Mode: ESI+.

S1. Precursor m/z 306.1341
[235.0607] 100 C12H11O5+ (loss of C4H9N)
[220.0372] 81 C11H8O5+•
[205.0494] 3
[192.0420] 10
[177.0552] 3
[98.0599] 28 C5H8NO+
[72.0806] 4 C4H10N+
[70.0649] 8 C4H8N+
Result: Composition C16H20NO5+; not identified further. Confidence 1.00. RT = 721 s

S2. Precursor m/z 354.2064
[215.1072] 4
[187.0757] 2
[185.0964] 5 C13H13O+
[175.0757] 3
[173.0601] 3
[161.0964] 2
[161.0600] 8 C10H9O2+
[152.1073] 2
[135.0442] 100 C8H7O2+
[133.1015] 2
[131.0494] 18 C9H7O+
[126.0915] 3
[103.0544] 4 C8H7+
[98.0602] 23 C5H8NO+
[91.0543] 3
[84.0809] 4 C5H10N+
[72.0809] 17 C4H10N+
[70.0652] 7 C4H8N+
Result: Composition C22H28NO3+; not identified further. Confidence 1.00. RT = 728 s

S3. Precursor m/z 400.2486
[374.4422] 5
[296.1324] 5
[187.0765] 8
[175.0756] 8 C11H11O2+
[173.0602] 6 C11H9O2+
[161.0599] 16 C10H9O2+
[154.1225] 8 C9H16NO+
[140.1069] 6 C8H14NO+
[135.0441] 98 C8H7O2+
[131.0490] 12 C9H7O+
[114.0917] 5 C6H12NO+
[98.0599] 65 C5H8NO+
[73.9793] 4
[72.0806] 100 C4H10N+
[70.0650] 25 C4H8N+
Result: Ion C24H34NO4+, likely [M+H]+ of C24H33NO4; structure open. Likely class: Benzodioxoles. Confidence 0.95. RT = 724 s

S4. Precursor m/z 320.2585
[194.1542] 14 C12H20NO+
[178.1228] 12 C11H16NO+
[147.0806] 6 C10H11O+
[133.0648] 21 C9H9O+
[127.1119] 6 C8H15O+
[123.0804] 7 C8H11O+
[119.0853] 6 C9H11+
[109.1010] 11 C8H13+
[107.0490] 100 C7H7O+
[98.0599] 43 C5H8NO+
[95.0853] 9 C7H11+
[83.0489] 6 C5H7O+
[81.0698] 7 C6H9+
[79.0540] 30 C6H7+
[72.0806] 82 C4H10N+
[71.0854] 6 C5H11+
[70.0649] 8 C4H8N+
[67.0540] 11 C5H7+
Result: Composition C20H34NO2+; not identified further. Confidence 1.00. RT = 734 s

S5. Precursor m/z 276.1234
[205.0497] 100 C11H9O4+ (loss of C4H9N)
[190.0260] 48 C10H6O4+•
[175.0391] 13 C10H7O3+
[162.0311] 7
[147.0440] 7 C9H7O2+
[119.0490] 3
[98.0598] 33 C5H8NO+
[72.0806] 3
[70.0649] 12 C4H8N+
Result: Composition C15H18NO4+; not identified further. Confidence 1.00. RT = 724 s

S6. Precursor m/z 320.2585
[194.1542] 12 C12H20NO+
[178.1230] 13 C11H16NO+
[167.1432] 7 C11H19O+
[147.0805] 6 C10H11O+
[133.0648] 25 C9H9O+
[109.1011] 8 C8H13+
[107.0854] 8 C8H11+
[107.0490] 100 C7H7O+
[105.0698] 8 C8H9+
[98.0599] 32 C5H8NO+
[95.0854] 8 C7H11+
[83.0490] 9 C5H7O+
[81.0697] 8 C6H9+
[79.0541] 32 C6H7+
[72.0806] 84 C4H10N+
[71.0854] 13 C5H11+
[70.0650] 11 C4H8N+
[67.0541] 9 C5H7+
Result: Composition C20H34NO2+; not identified further. Confidence 1.00. RT = 731 s

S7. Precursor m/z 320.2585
[194.1542] 20 C12H20NO+
[155.1430] 19 C10H19O+
[147.0806] 16 C10H11O+
[133.1013] 9 C10H13+
[133.0648] 19 C9H9O+
[121.0647] 19 C8H9O+
[119.0855] 13 C9H11+
[107.0491] 26 C7H7O+
[98.0599] 59 C5H8NO+
[95.0853] 14 C7H11+
[93.0697] 26 C7H9+
[91.0541] 13 C7H7+
[85.1010] 19 C6H13+
[81.0697] 14 C6H9+
[72.0806] 100 C4H10N+
[71.0490] 11 C4H7O+
[70.0649] 14 C4H8N+
[67.0540] 10 C5H7+
Result: Composition C20H34NO2+; not identified further. Confidence 1.00. RT = 724 s

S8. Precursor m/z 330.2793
[330.2781] 9 C22H36NO+ (precursor)
[147.1167] 8 C11H15+
[133.1010] 11 C10H13+
[126.0912] 8 C7H12NO+
[121.1011] 16 C9H13+
[119.0853] 8 C9H11+
[109.1010] 8 C8H13+
[107.0854] 8 C8H11+
[98.0598] 100 C5H8NO+
[95.0853] 24 C7H11+
[93.0696] 17 C7H9+
[91.0541] 9 C7H7+
[81.0696] 24 C6H9+
[81.0333] 8 C5H5O+
[79.0540] 16 C6H7+
[72.0805] 71 C4H10N+
[70.0649] 21 C4H8N+
[67.0540] 29 C5H7+
Result: Composition C22H36NO+; not identified further. Confidence 1.00. RT = 729 s

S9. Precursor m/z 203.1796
[161.1326] 8 C12H17+ (loss of C3H6)
[147.1169] 26 C11H15+ (loss of C4H8)
[145.1013] 4
[133.1012] 25 C10H13+ (loss of C5H10)
[121.1012] 8 C9H13+ (loss of C6H10)
[119.0855] 37 C9H11+ (loss of C6H12)
[109.1010] 18 C8H13+ (loss of C7H10)
[107.0854] 15 C8H11+ (loss of C7H12)
[105.0697] 100 C8H9+ (loss of C7H14)
[95.0854] 31 C7H11+
[93.0697] 14 C7H9+
[91.0541] 20 C7H7+
[81.0697] 29 C6H9+
[79.0540] 10 C6H7+
[69.0697] 14 C5H9+
[67.0541] 19 C5H7+
[57.0698] 6 C4H9+
[55.0541] 12 C4H7+
Result: Composition C15H23+; not identified further. Confidence 1.00. RT = 729 s

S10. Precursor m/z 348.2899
[330.2799] 12 C22H36NO+ (loss of H2O)
[140.1070] 6 C8H14NO+
[135.1167] 5 C10H15+
[133.1011] 6 C10H13+
[126.0912] 14 C7H12NO+
[121.1011] 14 C9H13+
[119.0853] 8 C9H11+
[109.1011] 6 C8H13+
[107.0854] 9 C8H11+
[98.0599] 100 C5H8NO+
[95.0853] 11 C7H11+
[93.0697] 14 C7H9+
[91.0541] 7 C7H7+
[81.0697] 13 C6H9+
[79.0540] 10 C6H7+
[72.0806] 50 C4H10N+
[70.0649] 17 C4H8N+
[67.0540] 12 C5H7+
Result: Composition C22H38NO2+; not identified further. Confidence 1.00. RT = 733 s

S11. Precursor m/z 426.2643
[161.0600] 5 C10H9O2+
[135.0440] 31 C8H7O2+
[131.0490] 4
[98.0598] 100 C5H8NO+
[72.0806] 14 C4H10N+
[70.0650] 8 C4H8N+
Result: Ion C26H36NO4+, likely [M+H]+ of C26H35NO4; structure open. Confidence 0.89. RT = 728 s

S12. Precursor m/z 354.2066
[215.1072] 4
[185.0964] 5 C13H13O+
[175.0757] 4
[173.0600] 3
[161.0963] 2
[161.0599] 8 C10H9O2+
[145.0650] 3
[135.0442] 100 C8H7O2+
[133.1014] 2
[131.0493] 19 C9H7O+
[126.0915] 3
[117.0700] 2
[103.0544] 5 C8H7+
[98.0601] 25 C5H8NO+
[91.0543] 3
[84.0809] 5 C5H10N+
[72.0808] 18 C4H10N+
[70.0652] 8 C4H8N+
Result: Composition C22H28NO3+; not identified further. Confidence 1.00. RT = 735 s

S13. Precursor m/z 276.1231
[205.0498] 100 C11H9O4+ (loss of C4H9N)
[190.0262] 48 C10H6O4+•
[175.0393] 13 C10H7O3+
[162.0313] 8
[147.0443] 7 C9H7O2+
[119.0493] 4
[98.0601] 33 C5H8NO+
[70.0652] 12 C4H8N+
Result: Composition C15H18NO4+; not identified further. Confidence 1.00. RT = 731 s

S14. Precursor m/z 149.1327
[121.1012] 14 C9H13+ (loss of C2H4)
[121.0283] 8
[119.0850] 5 C9H11+ (loss of C2H6)
[109.0647] 8
[107.0854] 54 C8H11+ (loss of C3H6)
[105.0697] 22 C8H9+ (loss of C3H8)
[95.0854] 8 C7H11+ (loss of C4H6)
[95.0490] 31
[93.0697] 100 C7H9+ (loss of C4H8)
[91.0541] 65 C7H7+ (loss of C4H10)
[81.0697] 55 C6H9+ (loss of C5H8)
[79.0540] 60 C6H7+ (loss of C5H10)
[77.0384] 8 C6H5+ (loss of C5H12)
[69.0697] 21 C5H9+ (loss of C6H8)
[67.0541] 16 C5H7+ (loss of C6H10)
[65.0385] 22 C5H5+ (loss of C6H12)
[55.0541] 36 C4H7+ (loss of C7H10)
[53.0384] 6 C4H5+ (loss of C7H12)
Result: Composition C11H17+; not identified further. Confidence 1.00. RT = 732 s

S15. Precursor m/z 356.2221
[189.0915] 3
[175.0758] 22 C11H11O2+
[161.0600] 15 C10H9O2+
[154.1229] 3
[145.0651] 8 C10H9O+
[140.1073] 3
[135.0443] 100 C8H7O2+
[131.0494] 11 C9H7O+
[117.0701] 3
[103.0544] 2
[98.0602] 63 C5H8NO+
[84.0809] 5 C5H10N+
[72.0808] 67 C4H10N+
[70.0652] 17 C4H8N+
Result: Composition C22H30NO3+; not identified further. Confidence 1.00. RT = 733 s

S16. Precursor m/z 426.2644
[337.1805] 6 C22H25O3+ (loss of C4H11NO)
[250.2171] 5 C16H28NO+
[213.0917] 3
[211.0751] 5 C14H11O2+
[197.0598] 8 C13H9O2+
[187.0755] 3
[173.0602] 3
[168.1384] 24 C10H18NO+
[161.0597] 11 C10H9O2+
[135.0440] 95 C8H7O2+
[98.0598] 15 C5H8NO+
[95.0854] 3
[93.0695] 2
[81.0695] 4
[79.0538] 2
[72.0806] 100 C4H10N+
[70.0650] 6 C4H8N+
[67.0543] 2
Result: Ion C26H36NO4+, likely [M+H]+ of C26H35NO4; structure open. Confidence 0.89. RT = 733 s

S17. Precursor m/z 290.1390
[205.0495] 100 C11H9O4+ (loss of C5H11N)
[190.0259] 35 C10H6O4+•
[175.0391] 8 C10H7O3+
[165.0550] 2
[162.0309] 3
[147.0436] 3
[119.0494] 2
[112.0756] 19 C6H10NO+
[84.0807] 8 C5H10N+
[69.0697] 14 C5H9+
Result: Composition C16H20NO4+; not identified further. Confidence 1.00. RT = 724 s

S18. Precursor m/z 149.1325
[121.1010] 9 C9H13+ (loss of C2H4)
[121.0283] 12
[111.0438] 7
[109.0645] 6
[107.0854] 43 C8H11+ (loss of C3H6)
[105.0697] 12 C8H9+ (loss of C3H8)
[95.0853] 6 C7H11+ (loss of C4H6)
[95.0490] 26
[93.0697] 100 C7H9+ (loss of C4H8)
[93.0334] 5
[91.0541] 48 C7H7+ (loss of C4H10)
[81.0697] 49 C6H9+ (loss of C5H8)
[79.0540] 45 C6H7+ (loss of C5H10)
[77.0383] 7 C6H5+ (loss of C5H12)
[69.0697] 20 C5H9+ (loss of C6H8)
[67.0541] 10 C5H7+ (loss of C6H10)
[65.0384] 27 C5H5+ (loss of C6H12)
[55.0542] 29 C4H7+ (loss of C7H10)
Result: Composition C11H17+; not identified further. Confidence 1.00. RT = 724 s

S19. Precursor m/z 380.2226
[283.1701] 6 C19H23O2+ (loss of C5H7NO)
[201.0905] 4 C13H13O2+
[187.0755] 27 C12H11O2+
[185.0596] 9 C12H9O2+
[173.0599] 10 C11H9O2+
[161.0598] 22 C10H9O2+
[159.0441] 5 C10H7O2+
[157.0649] 7
[135.1165] 5
[135.0440] 100 C8H7O2+
[131.0491] 21 C9H7O+
[107.0488] 5 C7H7O+
[103.0541] 4 C8H7+
[91.0540] 8 C7H7+
[81.0697] 4 C6H9+
[79.0540] 8 C6H7+
[70.0648] 5 C4H8N+
[67.0541] 7 C5H7+
Result: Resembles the [M+H]+ spectrum of guineensine (CC(C)CNC(=O)C=CC=CCCCCCCC=Cc1ccc2c(c1)OCO2, m/z 384.2533); the precursor differs by -H4. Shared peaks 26, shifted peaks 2. That gives C24H29NO3 ([M+H]+). Treat the relationship as a lead only. RT = 732 s

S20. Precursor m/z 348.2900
[330.2800] 28 C22H36NO+ (loss of H2O)
[152.1069] 8 C9H14NO+
[140.1070] 7 C8H14NO+
[135.1167] 10 C10H15+
[133.1013] 8 C10H13+
[126.0914] 7 C7H12NO+
[121.1010] 16 C9H13+
[119.0856] 9 C9H11+
[109.1012] 13 C8H13+
[107.0854] 10 C8H11+
[98.0599] 100 C5H8NO+
[95.0854] 23 C7H11+
[93.0697] 16 C7H9+
[81.0697] 23 C6H9+
[79.0540] 11 C6H7+
[72.0806] 75 C4H10N+
[70.0650] 21 C4H8N+
[67.0540] 21 C5H7+
Result: Composition C22H38NO2+; not identified further. Confidence 1.00. RT = 729 s

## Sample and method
Source: Piper
Instrument: Orbitrap ID-X
Preparation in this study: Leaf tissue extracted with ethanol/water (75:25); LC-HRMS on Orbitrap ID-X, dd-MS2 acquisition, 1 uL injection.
Extract: ethanol/water 75:25
Method: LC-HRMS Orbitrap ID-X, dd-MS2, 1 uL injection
Material: leaf
Dataset: Piper Plants LC-HRMS Screening
Repository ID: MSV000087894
